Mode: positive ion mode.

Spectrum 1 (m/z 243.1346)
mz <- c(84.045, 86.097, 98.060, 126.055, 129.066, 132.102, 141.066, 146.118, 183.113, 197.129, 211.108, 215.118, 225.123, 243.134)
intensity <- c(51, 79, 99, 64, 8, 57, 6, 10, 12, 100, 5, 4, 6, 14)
Composition C11H19N2O4+; not identified further. (p = 1.00). It comes off at 3.0 min.
Fragment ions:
  84.045 C4H6NO+ (loss of C7H13NO3)
  86.097 C5H12N+ (loss of C6H7NO4)
  98.060 C5H8NO+ (loss of C6H11NO3)
  126.055 C6H8NO2+ (loss of C5H11NO2)
  129.066 C5H9N2O2+ (loss of C6H10O2)
  132.102 C6H14NO2+ (loss of C5H5NO2)
  141.066 C6H9N2O2+ (loss of C5H10O2)
  146.118 C7H16NO2+ (loss of C4H3NO2)
  183.113 C9H15N2O2+ (loss of C2H4O2)
  197.129 C10H17N2O2+ (loss of CH2O2)
  211.108 C10H15N2O3+ (loss of CH4O)
  225.123 C11H17N2O3+ (loss of H2O)
  243.134 C11H19N2O4+ (precursor)
Possible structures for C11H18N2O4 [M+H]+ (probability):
  CC(C)C(NC(=O)C1CCCN1C=O)C(=O)O (in silico) 0.06
  CC(C)C(NC=O)C(=O)N1CCCC1C(=O)O 0.04
  Pyroglutamylleucine, CC(C)CC(NC(=O)C1CCC(=O)N1)C(=O)O 0.03
  not listed 0.87

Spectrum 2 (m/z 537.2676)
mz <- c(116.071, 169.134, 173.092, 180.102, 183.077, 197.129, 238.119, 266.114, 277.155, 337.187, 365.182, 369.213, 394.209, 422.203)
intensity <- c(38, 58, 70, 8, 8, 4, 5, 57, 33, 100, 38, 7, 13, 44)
Likely formula C24H36N6O8 ([M+H]+, ion C24H37N6O8+). Class: Polypeptides. (p = 0.97). It comes off at 3.0 min.
Fragment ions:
  116.071 C5H10NO2+
  169.134 C9H17N2O+
  173.092 C7H13N2O3+
  180.102 C10H14NO2+
  183.077 C8H11N2O3+
  197.129 C10H17N2O2+
  238.119 C11H16N3O3+
  266.114 C12H16N3O4+
  277.155 C15H21N2O3+
  365.182 C17H25N4O5+ (loss of C7H12N2O3)
  369.213 C17H29N4O5+ (loss of C7H8N2O3)
  394.209 C18H28N5O5+ (loss of C6H9NO3)
  422.203 C19H28N5O6+ (loss of C5H9NO2)
Possible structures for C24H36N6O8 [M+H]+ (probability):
  CC(C)C(NC(=O)C1CCCN1C(=O)CNC(=O)C1CCC(=O)N1)C(=O)NCC(=O)N1CCCC1C(=O)O (in silico) 0.15
  not listed 0.85

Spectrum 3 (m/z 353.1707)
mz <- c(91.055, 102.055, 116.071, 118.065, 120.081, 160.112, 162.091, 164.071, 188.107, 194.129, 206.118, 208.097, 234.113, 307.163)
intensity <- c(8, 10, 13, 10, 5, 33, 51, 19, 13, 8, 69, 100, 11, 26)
Best ion formula, uncertain: C17H25N2O6+. (p = 0.51). It comes off at 3.5 min.
Fragment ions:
  91.055 C7H7+
  102.055 C4H8NO2+
  116.071 C5H10NO2+
  118.065 C8H8N+
  120.081 C8H10N+
  160.112 C11H14N+ (loss of C6H11NO6)
  162.091 C10H12NO+ (loss of C7H13NO5)
  164.071 C9H10NO2+ (loss of C8H15NO4)
  188.107 C12H14NO+ (loss of C5H11NO5)
  206.118 C12H16NO2+ (loss of C5H9NO4)
  208.097 C11H14NO3+ (loss of C6H11NO3)
  234.113 C13H16NO3+ (loss of C4H9NO3)

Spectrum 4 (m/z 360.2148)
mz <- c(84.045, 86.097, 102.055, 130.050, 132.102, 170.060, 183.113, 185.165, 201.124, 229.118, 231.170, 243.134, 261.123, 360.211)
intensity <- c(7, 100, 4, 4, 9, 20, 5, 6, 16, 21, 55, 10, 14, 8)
Best formula C16H29N3O6 as [M+H]+; not identified further. It comes off at 3.4 min.
Fragment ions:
  84.045 C4H6NO+
  86.097 C5H12N+
  130.050 C5H8NO3+
  132.102 C6H14NO2+
  170.060 C11H8NO+ (loss of C5H22N2O5)
  183.113 C9H15N2O2+ (loss of C7H15NO4)
  185.165 C10H21N2O+ (loss of C6H9NO5)
  201.124 C9H17N2O3+ (loss of C7H13NO3)
  229.118 C10H17N2O4+ (loss of C6H13NO2)
  231.170 C11H23N2O3+ (loss of C5H7NO3)
  243.134 C11H19N2O4+ (loss of C5H11NO2)
  261.123 C14H17N2O3+ (loss of C2H13NO3)
  360.211 C16H30N3O6+ (precursor)

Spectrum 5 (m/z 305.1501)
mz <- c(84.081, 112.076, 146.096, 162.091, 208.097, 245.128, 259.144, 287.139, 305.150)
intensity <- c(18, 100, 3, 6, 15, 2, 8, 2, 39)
Likely formula C16H20N2O4 ([M+H]+, ion C16H21N2O4+). Class: Carboxylic acids and derivatives. (p = 0.95). It comes off at 2.8 min.
Fragment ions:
  84.081 C5H10N+
  112.076 C6H10NO+ (loss of C10H11NO3)
  162.091 C10H12NO+ (loss of C6H9NO3)
  208.097 C11H14NO3+ (loss of C5H7NO)
  259.144 C15H19N2O2+ (loss of CH2O2)
  305.150 C16H21N2O4+ (precursor)
Possible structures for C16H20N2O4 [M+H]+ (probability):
  CC(=O)N1CCCC1C(=O)NC(Cc1ccccc1)C(=O)O 0.23
  CC(=O)NC(Cc1ccccc1)C(=O)N1CCCC1C(=O)O 0.04
  not listed 0.73

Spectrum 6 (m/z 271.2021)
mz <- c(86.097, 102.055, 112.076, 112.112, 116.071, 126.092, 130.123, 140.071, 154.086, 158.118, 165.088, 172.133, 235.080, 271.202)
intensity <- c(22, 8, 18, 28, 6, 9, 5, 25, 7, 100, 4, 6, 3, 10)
Likely formula C14H26N2O3 ([M+H]+, ion C14H27N2O3+). (p = 0.98). It comes off at 3.5 min.
Fragment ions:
  86.097 C5H12N+ (loss of C9H15NO3)
  102.055 C4H8NO2+ (loss of C10H19NO)
  112.076 C6H10NO+ (loss of C8H17NO2)
  112.112 C7H14N+ (loss of C7H13NO3)
  116.071 C5H10NO2+ (loss of C9H17NO)
  126.092 C7H12NO+ (loss of C7H15NO2)
  130.123 C7H16NO+ (loss of C7H11NO2)
  140.071 C7H10NO2+ (loss of C7H17NO)
  154.086 C8H12NO2+ (loss of C6H15NO)
  158.118 C8H16NO2+ (loss of C6H11NO)
  172.133 C9H18NO2+ (loss of C5H9NO)
  271.202 C14H27N2O3+ (precursor)
Possible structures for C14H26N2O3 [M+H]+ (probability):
  CC(C)CC(NC(C)C(=O)NC1CCCC1)C(=O)O 0.43
  CC(C)CC(NC(C)C(=O)N1CCCCC1)C(=O)O 0.07
  not listed 0.50

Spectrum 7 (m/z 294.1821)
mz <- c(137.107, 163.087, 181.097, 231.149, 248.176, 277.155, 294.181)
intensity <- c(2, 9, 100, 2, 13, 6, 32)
Composition C15H24N3O3+; not identified further. (p = 0.98). It comes off at 3.1 min.
Fragment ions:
  163.087 C9H11N2O+ (loss of C6H13NO2)
  181.097 C9H13N2O2+ (loss of C6H11NO)
  248.176 C14H22N3O+ (loss of CH2O2)
  277.155 C15H21N2O3+ (loss of NH3)
  294.181 C15H24N3O3+ (precursor)

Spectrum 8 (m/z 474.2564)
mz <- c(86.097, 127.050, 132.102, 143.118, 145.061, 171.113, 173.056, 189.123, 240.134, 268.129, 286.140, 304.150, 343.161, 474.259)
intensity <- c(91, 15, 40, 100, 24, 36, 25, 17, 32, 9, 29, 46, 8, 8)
Likely formula C20H35N5O8 ([M+H]+, ion C20H36N5O8+). (p = 0.99). It comes off at 3.0 min.
Fragment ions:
  86.097 C5H12N+
  127.050 C5H7N2O2+
  132.102 C6H14NO2+
  143.118 C7H15N2O+
  145.061 C5H9N2O3+
  171.113 C8H15N2O2+
  173.056 C6H9N2O4+
  189.123 C8H17N2O3+
  240.134 C11H18N3O3+
  268.129 C12H18N3O4+
  286.140 C12H20N3O5+ (loss of C8H16N2O3)
  304.150 C12H22N3O6+ (loss of C8H14N2O2)
  343.161 C14H23N4O6+ (loss of C6H13NO2)
  474.259 C20H36N5O8+ (precursor)

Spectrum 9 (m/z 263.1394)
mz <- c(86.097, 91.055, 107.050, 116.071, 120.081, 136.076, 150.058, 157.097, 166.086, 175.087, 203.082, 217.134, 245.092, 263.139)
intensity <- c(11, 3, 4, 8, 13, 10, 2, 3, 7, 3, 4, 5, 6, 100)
Best ion formula, uncertain: C14H19N2O3+. (p = 0.79). It comes off at 2.8 min.
Fragment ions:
  86.097 C5H12N+ (loss of C9H7NO3)
  91.055 C7H7+ (loss of C7H12N2O3)
  107.050 C7H7O+ (loss of C7H12N2O2)
  116.071 C5H10NO2+ (loss of C9H9NO)
  120.081 C8H10N+ (loss of C6H9NO3)
  136.076 C8H10NO+ (loss of C6H9NO2)
  157.097 C7H13N2O2+ (loss of C7H6O)
  166.086 C9H12NO2+ (loss of C5H7NO)
  175.087 C10H11N2O+ (loss of C4H8O2)
  203.082 C11H11N2O2+ (loss of C3H8O)
  217.134 C13H17N2O+ (loss of CH2O2)
  263.139 C14H19N2O3+ (precursor)

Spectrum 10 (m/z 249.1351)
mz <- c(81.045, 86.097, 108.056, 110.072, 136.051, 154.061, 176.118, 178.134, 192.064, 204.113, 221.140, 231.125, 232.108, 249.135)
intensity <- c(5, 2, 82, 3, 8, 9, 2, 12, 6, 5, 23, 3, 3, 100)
Likely formula C12H16N4O2 ([M+H]+, ion C12H17N4O2+). Class: Carboxylic acids and derivatives. (p = 0.99). It comes off at 2.9 min.
Fragment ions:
  81.045 C4H5N2+ (loss of C8H12N2O2)
  108.056 C5H6N3+ (loss of C7H11NO2)
  136.051 C6H6N3O+ (loss of C6H11NO)
  154.061 C6H8N3O2+ (loss of C6H9N)
  178.134 C10H16N3+ (loss of C2HNO2)
  204.113 C11H14N3O+ (loss of CH3NO)
  249.135 C12H17N4O2+ (precursor)
Possible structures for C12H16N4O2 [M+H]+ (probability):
  JBIR-74, CCC(C)C1NC(=O)C(=Cc2cnc[nH]2)NC1=O 0.34
  CC(C)CC1NC(=O)C(=Cc2c[nH]cn2)NC1=O (in silico) 0.07
  not listed 0.59

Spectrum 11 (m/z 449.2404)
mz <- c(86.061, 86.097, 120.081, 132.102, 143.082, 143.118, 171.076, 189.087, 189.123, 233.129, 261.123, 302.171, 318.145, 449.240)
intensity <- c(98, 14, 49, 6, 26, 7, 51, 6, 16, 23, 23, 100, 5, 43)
Likely formula C22H32N4O6 ([M+H]+, ion C22H33N4O6+). (p = 1.00). It comes off at 3.2 min.
Fragment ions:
  86.061 C4H8NO+
  86.097 C5H12N+
  120.081 C8H10N+
  132.102 C6H14NO2+
  143.082 C6H11N2O2+
  143.118 C7H15N2O+
  171.076 C7H11N2O3+
  189.087 C7H13N2O4+
  189.123 C8H17N2O3+
  233.129 C13H17N2O2+
  261.123 C14H17N2O3+ (loss of C8H16N2O3)
  302.171 C13H24N3O5+ (loss of C9H9NO)
  318.145 C16H20N3O4+ (loss of C6H13NO2)
  449.240 C22H33N4O6+ (precursor)

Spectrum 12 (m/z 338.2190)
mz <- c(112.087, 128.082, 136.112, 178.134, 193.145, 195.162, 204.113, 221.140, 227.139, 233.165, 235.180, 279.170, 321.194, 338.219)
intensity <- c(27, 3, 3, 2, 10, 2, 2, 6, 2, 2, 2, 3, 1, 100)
Likely formula C16H27N5O3 ([M+H]+, ion C16H28N5O3+). (p = 0.81). It comes off at 3.0 min.
Fragment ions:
  112.087 C5H10N3+
  128.082 C5H10N3O+
  136.112 C9H14N+
  178.134 C10H16N3+ (loss of C6H12N2O3)
  193.145 C10H17N4+ (loss of C6H11NO3)
  204.113 C11H14N3O+ (loss of C5H14N2O2)
  227.139 C11H19N2O3+ (loss of C5H9N3)
  233.165 C14H21N2O+ (loss of C2H7N3O2)
  235.180 C14H23N2O+ (loss of C2H5N3O2)
  279.170 C15H23N2O3+ (loss of CH5N3)
  338.219 C16H28N5O3+ (precursor)
Possible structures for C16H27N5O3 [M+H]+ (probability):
  CC(C)C(NC(=O)C1CCCC(C2=CCN(C(=N)N)C2)N1)C(=O)O (in silico) 0.10
  not listed 0.90

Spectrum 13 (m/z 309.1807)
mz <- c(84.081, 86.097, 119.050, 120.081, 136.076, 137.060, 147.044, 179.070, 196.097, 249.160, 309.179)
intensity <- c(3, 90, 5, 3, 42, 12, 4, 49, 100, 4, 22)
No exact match. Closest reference: Ile-Tyr, CCC(C)C(N)C(=O)NC(Cc1ccc(O)cc1)C(=O)O ([M+H]+ 295.1652), shifted by +14.0157 (+CH2). Formula C16H24N2O4, [M+H]+. Suggests one more CH2 (methylated form or homolog). The scaffold is a hypothesis. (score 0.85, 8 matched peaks). It comes off at 2.9 min.
Fragment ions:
  84.081 C5H10N+
  86.097 C5H12N+
  119.050 C8H7O+ (loss of C8H18N2O3)
  120.081 C8H10N+ (loss of C8H15NO4)
  136.076 C8H10NO+ (loss of C8H15NO3)
  137.060 C8H9O2+ (loss of C8H16N2O2)
  147.044 C9H7O2+ (loss of C7H18N2O2)
  179.070 C10H11O3+ (loss of C6H14N2O)
  196.097 C10H14NO3+ (loss of C6H11NO)
  249.160 C14H21N2O2+ (loss of C2H4O2)
  309.179 C16H25N2O4+ (precursor)

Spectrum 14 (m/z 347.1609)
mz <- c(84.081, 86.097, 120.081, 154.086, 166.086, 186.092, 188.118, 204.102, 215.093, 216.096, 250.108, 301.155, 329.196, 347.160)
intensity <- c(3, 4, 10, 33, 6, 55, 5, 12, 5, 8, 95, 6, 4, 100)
Likely formula C18H22N2O5 ([M+H]+, ion C18H23N2O5+). (p = 0.86). It comes off at 3.5 min.
Fragment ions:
  120.081 C8H10N+
  154.086 C8H12NO2+ (loss of C10H11NO3)
  166.086 C9H12NO2+ (loss of C9H11NO3)
  186.092 C12H12NO+ (loss of C6H11NO4)
  204.102 C12H14NO2+ (loss of C6H9NO3)
  250.108 C13H16NO4+ (loss of C5H7NO)
  301.155 C17H21N2O3+ (loss of CH2O2)
  347.160 C18H23N2O5+ (precursor)

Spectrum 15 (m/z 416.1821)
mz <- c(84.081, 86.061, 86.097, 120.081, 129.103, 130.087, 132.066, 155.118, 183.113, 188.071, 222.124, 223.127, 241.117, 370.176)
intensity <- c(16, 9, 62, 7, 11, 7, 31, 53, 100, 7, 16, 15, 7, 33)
Level 4: C21H25N3O6 | [M+H]+. It comes off at 3.4 min.
Fragment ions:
  84.081 C5H10N+
  86.061 C4H8NO+
  86.097 C5H12N+
  120.081 C8H10N+
  129.103 C6H13N2O+
  130.087 C6H12NO2+
  132.066 C5H10NO3+
  155.118 C8H15N2O+
  183.113 C9H15N2O2+
  188.071 C11H10NO2+
  222.124 C11H16N3O2+ (loss of C10H10O4)
  370.176 C20H24N3O4+ (loss of CH2O2)

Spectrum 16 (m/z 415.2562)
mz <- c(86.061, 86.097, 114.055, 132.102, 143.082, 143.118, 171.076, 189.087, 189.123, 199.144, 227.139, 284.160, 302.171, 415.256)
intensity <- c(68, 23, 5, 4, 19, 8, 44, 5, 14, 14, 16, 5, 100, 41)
Likely formula C19H34N4O6 ([M+H]+, ion C19H35N4O6+). (p = 1.00). It comes off at 2.9 min.
Fragment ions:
  86.061 C4H8NO+
  86.097 C5H12N+
  114.055 C5H8NO2+
  143.082 C6H11N2O2+
  143.118 C7H15N2O+
  171.076 C7H11N2O3+
  189.087 C7H13N2O4+
  189.123 C8H17N2O3+
  199.144 C10H19N2O2+
  227.139 C11H19N2O3+ (loss of C8H16N2O3)
  284.160 C13H22N3O4+ (loss of C6H13NO2)
  302.171 C13H24N3O5+ (loss of C6H11NO)
  415.256 C19H35N4O6+ (precursor)

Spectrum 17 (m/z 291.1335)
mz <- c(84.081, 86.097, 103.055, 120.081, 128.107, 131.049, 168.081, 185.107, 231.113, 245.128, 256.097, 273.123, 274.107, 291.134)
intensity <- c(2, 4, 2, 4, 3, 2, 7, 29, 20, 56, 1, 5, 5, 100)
Best ion formula, uncertain: C15H19N2O4+. (p = 0.51). It comes off at 2.9 min.
Fragment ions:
  86.097 C5H12N+
  120.081 C8H10N+ (loss of C7H9NO4)
  128.107 C7H14NO+ (loss of C8H5NO3)
  168.081 C12H10N+ (loss of C3H9NO4)
  185.107 C12H13N2+ (loss of C3H6O4)
  231.113 C13H15N2O2+ (loss of C2H4O2)
  245.128 C14H17N2O2+ (loss of CH2O2)
  273.123 C15H17N2O3+ (loss of H2O)
  274.107 C15H16NO4+ (loss of NH3)
  291.134 C15H19N2O4+ (precursor)

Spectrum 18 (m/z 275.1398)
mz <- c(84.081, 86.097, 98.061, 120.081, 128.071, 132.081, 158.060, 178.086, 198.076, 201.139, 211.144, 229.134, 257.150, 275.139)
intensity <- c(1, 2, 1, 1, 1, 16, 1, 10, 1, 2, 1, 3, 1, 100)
Likely formula C15H18N2O3 ([M+H]+, ion C15H19N2O3+). (p = 0.86). It comes off at 2.7 min.
Fragment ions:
  84.081 C5H10N+ (loss of C10H9NO3)
  86.097 C5H12N+ (loss of C10H7NO3)
  98.061 C5H8NO+ (loss of C10H11NO2)
  120.081 C8H10N+ (loss of C7H9NO3)
  128.071 C6H10NO2+ (loss of C9H9NO)
  132.081 C9H10N+ (loss of C6H9NO3)
  178.086 C10H12NO2+ (loss of C5H7NO)
  201.139 C13H17N2+ (loss of C2H2O3)
  229.134 C14H17N2O+ (loss of CH2O2)
  275.139 C15H19N2O3+ (precursor)
Possible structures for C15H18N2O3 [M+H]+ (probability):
  O=C(O)C1Cc2ccccc2CN1C(=O)C1CCCN1 0.16
  O=C(O)C1c2ccccc2CCN1C(=O)C1CCCN1 0.05
  O=C(O)C1CCCN1C(=O)C1Cc2ccccc2CN1 0.03
  not listed 0.76

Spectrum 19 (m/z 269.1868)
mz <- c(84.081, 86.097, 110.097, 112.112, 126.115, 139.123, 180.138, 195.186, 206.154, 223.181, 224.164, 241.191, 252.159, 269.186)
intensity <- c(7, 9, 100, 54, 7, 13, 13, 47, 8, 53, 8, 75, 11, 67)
Composition C14H25N2O3+; not identified further. (p = 0.98). It comes off at 3.2 min.
Fragment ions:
  84.081 C5H10N+ (loss of C9H15NO3)
  86.097 C5H12N+ (loss of C9H13NO3)
  110.097 C7H12N+ (loss of C7H13NO3)
  112.112 C7H14N+ (loss of C7H11NO3)
  139.123 C8H15N2+ (loss of C6H10O3)
  180.138 C11H18NO+ (loss of C3H7NO2)
  195.186 C12H23N2+ (loss of C2H2O3)
  206.154 C13H20NO+ (loss of CH5NO2)
  223.181 C13H23N2O+ (loss of CH2O2)
  224.164 C13H22NO2+ (loss of CH3NO)
  241.191 C13H25N2O2+ (loss of CO)
  252.159 C14H22NO3+ (loss of NH3)
  269.186 C14H25N2O3+ (precursor)

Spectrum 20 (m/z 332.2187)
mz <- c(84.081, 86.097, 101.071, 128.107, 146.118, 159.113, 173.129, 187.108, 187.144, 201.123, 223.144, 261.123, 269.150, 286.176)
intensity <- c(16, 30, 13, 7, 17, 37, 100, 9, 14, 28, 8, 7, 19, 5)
Likely formula C15H29N3O5 ([M+H]+, ion C15H30N3O5+). (p = 0.94). It comes off at 3.0 min.
Fragment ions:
  84.081 C5H10N+
  86.097 C5H12N+
  101.071 C4H9N2O+
  128.107 C7H14NO+
  146.118 C7H16NO2+ (loss of C8H14N2O3)
  159.113 C7H15N2O2+ (loss of C8H15NO3)
  173.129 C8H17N2O2+ (loss of C7H13NO3)
  187.108 C8H15N2O3+ (loss of C7H15NO2)
  187.144 C9H19N2O2+ (loss of C6H11NO3)
  201.123 C9H17N2O3+ (loss of C6H13NO2)
  223.144 C12H19N2O2+ (loss of C3H11NO3)
  269.150 C13H21N2O4+ (loss of C2H9NO)
  286.176 C13H24N3O4+ (loss of C2H6O)
Possible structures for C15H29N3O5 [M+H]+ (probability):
  Thr-Val-Ile, CCC(C)C(NC(=O)C(NC(=O)C(N)C(C)O)C(C)C)C(=O)O 0.13
  Thr-Val-Leu, CC(C)CC(NC(=O)C(NC(=O)C(N)C(C)O)C(C)C)C(=O)O 0.11
  not listed 0.76

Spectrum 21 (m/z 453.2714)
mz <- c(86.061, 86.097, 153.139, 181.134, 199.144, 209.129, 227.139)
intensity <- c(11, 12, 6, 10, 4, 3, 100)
Composition C22H37N4O6+; not identified further. (p = 1.00). It comes off at 2.8 min.
Fragment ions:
  86.061 C4H8NO+
  86.097 C5H12N+
  153.139 C9H17N2+
  181.134 C10H17N2O+
  199.144 C10H19N2O2+
  227.139 C11H19N2O3+

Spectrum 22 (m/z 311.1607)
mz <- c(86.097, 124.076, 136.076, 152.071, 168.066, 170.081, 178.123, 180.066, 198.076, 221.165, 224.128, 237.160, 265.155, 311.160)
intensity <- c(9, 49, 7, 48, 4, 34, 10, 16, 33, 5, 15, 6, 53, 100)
Composition C15H23N2O5+; not identified further. (p = 0.99). It comes off at 3.4 min.
Fragment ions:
  86.097 C5H12N+
  124.076 C7H10NO+ (loss of C8H13NO4)
  136.076 C8H10NO+ (loss of C7H13NO4)
  152.071 C8H10NO2+ (loss of C7H13NO3)
  168.066 C8H10NO3+ (loss of C7H13NO2)
  170.081 C8H12NO3+ (loss of C7H11NO2)
  178.123 C11H16NO+ (loss of C4H7NO4)
  180.066 C9H10NO3+ (loss of C6H13NO2)
  198.076 C9H12NO4+ (loss of C6H11NO)
  221.165 C13H21N2O+ (loss of C2H2O4)
  224.128 C12H18NO3+ (loss of C3H5NO2)
  237.160 C13H21N2O2+ (loss of C2H2O3)
  265.155 C14H21N2O3+ (loss of CH2O2)
  311.160 C15H23N2O5+ (precursor)

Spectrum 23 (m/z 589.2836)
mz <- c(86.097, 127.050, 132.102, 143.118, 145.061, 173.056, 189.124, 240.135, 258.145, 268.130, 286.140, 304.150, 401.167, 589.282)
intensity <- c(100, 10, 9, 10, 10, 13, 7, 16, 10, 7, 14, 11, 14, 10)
Likely formula C24H40N6O11 ([M+H]+, ion C24H41N6O11+). (p = 0.94). It comes off at 3.5 min.
Fragment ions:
  86.097 C5H12N+
  127.050 C5H7N2O2+
  132.102 C6H14NO2+
  143.118 C7H15N2O+
  145.061 C5H9N2O3+
  173.056 C6H9N2O4+
  189.124 C8H17N2O3+
  240.135 C11H18N3O3+
  258.145 C11H20N3O4+
  268.130 C12H18N3O4+
  286.140 C12H20N3O5+
  304.150 C12H22N3O6+
  401.167 C16H25N4O8+ (loss of C8H16N2O3)
  589.282 C24H41N6O11+ (precursor)

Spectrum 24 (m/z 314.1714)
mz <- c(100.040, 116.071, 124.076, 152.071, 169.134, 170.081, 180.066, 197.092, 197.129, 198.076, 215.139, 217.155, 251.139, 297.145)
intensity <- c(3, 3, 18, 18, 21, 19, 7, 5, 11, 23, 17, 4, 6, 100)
Likely formula C14H23N3O5 ([M+H]+, ion C14H24N3O5+). Class: Carboxylic acids and derivatives. (p = 0.86). It comes off at 2.9 min.
Fragment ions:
  124.076 C7H10NO+ (loss of C7H14N2O4)
  152.071 C8H10NO2+ (loss of C6H14N2O3)
  169.134 C9H17N2O+ (loss of C5H7NO4)
  170.081 C8H12NO3+ (loss of C6H12N2O2)
  180.066 C9H10NO3+ (loss of C5H14N2O2)
  197.092 C9H13N2O3+ (loss of C5H11NO2)
  197.129 C10H17N2O2+ (loss of C4H7NO3)
  198.076 C9H12NO4+ (loss of C5H12N2O)
  215.139 C10H19N2O3+ (loss of C4H5NO2)
  251.139 C13H19N2O3+ (loss of CH5NO2)
  297.145 C14H21N2O5+ (loss of NH3)
Possible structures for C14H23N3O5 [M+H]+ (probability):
  CC(C)C(NC(=O)C1CCCN1C(=O)CCC(N)=O)C(=O)O (in silico) 0.16
  not listed 0.84

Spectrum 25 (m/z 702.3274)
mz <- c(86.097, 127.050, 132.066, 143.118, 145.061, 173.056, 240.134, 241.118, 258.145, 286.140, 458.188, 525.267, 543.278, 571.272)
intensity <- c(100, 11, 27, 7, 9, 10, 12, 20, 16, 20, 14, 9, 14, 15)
Likely formula C29H47N7O13 ([M+H]+, ion C29H48N7O13+). Class: Carboxylic acids and derivatives. (p = 0.97). It comes off at 3.2 min.
Fragment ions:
  86.097 C5H12N+
  127.050 C5H7N2O2+
  132.066 C5H10NO3+
  143.118 C7H15N2O+
  145.061 C5H9N2O3+
  173.056 C6H9N2O4+
  240.134 C11H18N3O3+
  241.118 C11H17N2O4+
  258.145 C11H20N3O4+
  286.140 C12H20N3O5+
  571.272 C24H39N6O10+ (loss of C5H9NO3)

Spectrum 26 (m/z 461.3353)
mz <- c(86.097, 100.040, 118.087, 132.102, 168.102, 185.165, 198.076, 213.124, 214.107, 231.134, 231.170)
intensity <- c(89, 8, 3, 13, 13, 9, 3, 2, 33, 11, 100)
Composition C22H45N4O6+; not identified further. (p = 1.00). It comes off at 2.7 min.
Fragment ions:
  86.097 C5H12N+
  100.040 C4H6NO2+
  132.102 C6H14NO2+
  168.102 C9H14NO2+
  185.165 C10H21N2O+
  214.107 C10H16NO4+
  231.134 C10H19N2O4+
  231.170 C11H23N2O3+

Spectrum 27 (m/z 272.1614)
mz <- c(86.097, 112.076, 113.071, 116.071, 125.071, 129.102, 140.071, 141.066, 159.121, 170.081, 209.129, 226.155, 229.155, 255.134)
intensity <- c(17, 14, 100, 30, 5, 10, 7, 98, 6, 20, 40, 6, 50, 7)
Likely formula C12H21N3O4 ([M+H]+, ion C12H22N3O4+). Class: Carboxylic acids and derivatives. (p = 1.00). It comes off at 3.4 min.
Fragment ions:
  86.097 C5H12N+ (loss of C7H10N2O4)
  112.076 C6H10NO+ (loss of C6H12N2O3)
  113.071 C5H9N2O+ (loss of C7H13NO3)
  116.071 C5H10NO2+ (loss of C7H12N2O2)
  125.071 C6H9N2O+ (loss of C6H13NO3)
  129.102 C6H13N2O+ (loss of C6H9NO3)
  140.071 C7H10NO2+ (loss of C5H12N2O2)
  141.066 C6H9N2O2+ (loss of C6H13NO2)
  170.081 C8H12NO3+ (loss of C4H10N2O)
  209.129 C11H17N2O2+ (loss of CH5NO2)
  226.155 C11H20N3O2+ (loss of CH2O2)
  229.155 C11H21N2O3+ (loss of HNCO)
  255.134 C12H19N2O4+ (loss of NH3)

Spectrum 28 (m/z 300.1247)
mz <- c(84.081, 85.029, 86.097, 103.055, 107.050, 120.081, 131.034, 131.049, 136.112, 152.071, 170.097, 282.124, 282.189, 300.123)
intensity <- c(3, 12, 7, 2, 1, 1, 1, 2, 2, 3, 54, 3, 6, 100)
Composition C17H18NO4+; not identified further. (p = 0.99). It comes off at 3.2 min.
Fragment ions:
  84.081 C5H10N+
  85.029 C4H5O2+
  86.097 C5H12N+
  131.049 C9H7O+ (loss of C8H11NO3)
  152.071 C8H10NO2+ (loss of C9H8O2)
  170.097 C12H12N+ (loss of C5H6O4)
  300.123 C17H18NO4+ (precursor)
Possible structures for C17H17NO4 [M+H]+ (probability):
  2-(N-phenylanilino)pentanedioic acid, O=C(O)CCC(C(=O)O)N(c1ccccc1)c1ccccc1 0.10
  not listed 0.90

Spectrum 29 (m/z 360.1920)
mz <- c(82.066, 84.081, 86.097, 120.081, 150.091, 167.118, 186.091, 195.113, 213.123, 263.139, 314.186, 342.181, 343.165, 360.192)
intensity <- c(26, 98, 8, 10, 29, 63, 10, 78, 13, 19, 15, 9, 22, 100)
Likely formula C19H25N3O4 ([M+H]+, ion C19H26N3O4+). (p = 0.87). It comes off at 3.0 min.
Fragment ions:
  82.066 C5H8N+
  84.081 C5H10N+
  86.097 C5H12N+
  120.081 C8H10N+
  150.091 C9H12NO+
  167.118 C9H15N2O+ (loss of C10H11NO3)
  186.091 C12H12NO+ (loss of C7H14N2O3)
  195.113 C10H15N2O2+ (loss of C9H11NO2)
  213.123 C10H17N2O3+ (loss of C9H9NO)
  263.139 C14H19N2O3+ (loss of C5H7NO)
  314.186 C18H24N3O2+ (loss of CH2O2)
  342.181 C19H24N3O3+ (loss of H2O)
  343.165 C19H23N2O4+ (loss of NH3)
  360.192 C19H26N3O4+ (precursor)
Possible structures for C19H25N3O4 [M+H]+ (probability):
  Pro-Pro-Phe, O=C(O)C(Cc1ccccc1)NC(=O)C1CCCN1C(=O)C1CCCN1 0.21
  not listed 0.79

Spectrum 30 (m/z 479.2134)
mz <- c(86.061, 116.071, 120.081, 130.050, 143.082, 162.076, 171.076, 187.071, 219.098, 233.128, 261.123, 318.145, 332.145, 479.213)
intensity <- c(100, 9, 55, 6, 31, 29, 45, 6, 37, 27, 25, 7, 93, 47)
Likely formula C22H30N4O8 ([M+H]+, ion C22H31N4O8+). Class: Carboxylic acids and derivatives. (p = 0.99). It comes off at 2.7 min.
Fragment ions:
  86.061 C4H8NO+
  116.071 C5H10NO2+
  120.081 C8H10N+
  130.050 C5H8NO3+
  143.082 C6H11N2O2+
  162.076 C6H12NO4+
  171.076 C7H11N2O3+
  187.071 C7H11N2O4+
  219.098 C8H15N2O5+
  233.128 C13H17N2O2+
  261.123 C14H17N2O3+
  318.145 C16H20N3O4+ (loss of C6H11NO4)
  332.145 C13H22N3O7+ (loss of C9H9NO)
  479.213 C22H31N4O8+ (precursor)

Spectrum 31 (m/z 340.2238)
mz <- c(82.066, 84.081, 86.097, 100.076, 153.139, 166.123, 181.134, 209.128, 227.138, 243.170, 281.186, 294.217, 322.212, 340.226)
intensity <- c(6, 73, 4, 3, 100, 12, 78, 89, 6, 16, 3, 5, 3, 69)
Likely formula C17H29N3O4 ([M+H]+, ion C17H30N3O4+). (p = 0.95). It comes off at 2.8 min.
Fragment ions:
  82.066 C5H8N+
  84.081 C5H10N+
  153.139 C9H17N2+ (loss of C8H13NO4)
  166.123 C10H16NO+ (loss of C7H14N2O3)
  181.134 C10H17N2O+ (loss of C7H13NO3)
  209.128 C11H17N2O2+ (loss of C6H13NO2)
  243.170 C12H23N2O3+ (loss of C5H7NO)
  294.217 C16H28N3O2+ (loss of CH2O2)
  340.226 C17H30N3O4+ (precursor)

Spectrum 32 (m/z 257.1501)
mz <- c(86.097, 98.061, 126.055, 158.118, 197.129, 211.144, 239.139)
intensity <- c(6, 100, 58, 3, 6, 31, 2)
Likely formula C12H20N2O4 ([M+H]+, ion C12H21N2O4+). (p = 0.91). It comes off at 3.3 min.
Fragment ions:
  86.097 C5H12N+ (loss of C7H9NO4)
  98.061 C5H8NO+ (loss of C7H13NO3)
  126.055 C6H8NO2+ (loss of C6H13NO2)
  197.129 C10H17N2O2+ (loss of C2H4O2)
  211.144 C11H19N2O2+ (loss of CH2O2)
Possible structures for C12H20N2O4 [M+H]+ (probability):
  CCC(C)C(NC(=O)CN1CCCC1=O)C(=O)O 0.16
  CCC(C)C(NC(=O)C1CCCN1C=O)C(=O)O (in silico) 0.12
  not listed 0.72

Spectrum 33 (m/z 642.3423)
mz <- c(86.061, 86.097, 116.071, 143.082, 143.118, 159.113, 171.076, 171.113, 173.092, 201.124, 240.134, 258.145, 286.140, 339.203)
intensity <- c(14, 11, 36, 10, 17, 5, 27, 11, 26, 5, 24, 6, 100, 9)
Composition C28H48N7O10+; not identified further. (p = 0.93). It comes off at 2.7 min.
Fragment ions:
  86.061 C4H8NO+
  86.097 C5H12N+
  116.071 C5H10NO2+
  143.082 C6H11N2O2+
  143.118 C7H15N2O+
  159.113 C7H15N2O2+
  171.076 C7H11N2O3+
  171.113 C8H15N2O2+
  173.092 C7H13N2O3+
  201.124 C9H17N2O3+
  240.134 C11H18N3O3+
  258.145 C11H20N3O4+
  286.140 C12H20N3O5+

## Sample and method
Organism: Alteromonas
Mass spectrometer: Q Exactive
Medium: iron-supplemented medium
Genotype: wild type
Extract: PPL SPE, acidified to pH 2
Method: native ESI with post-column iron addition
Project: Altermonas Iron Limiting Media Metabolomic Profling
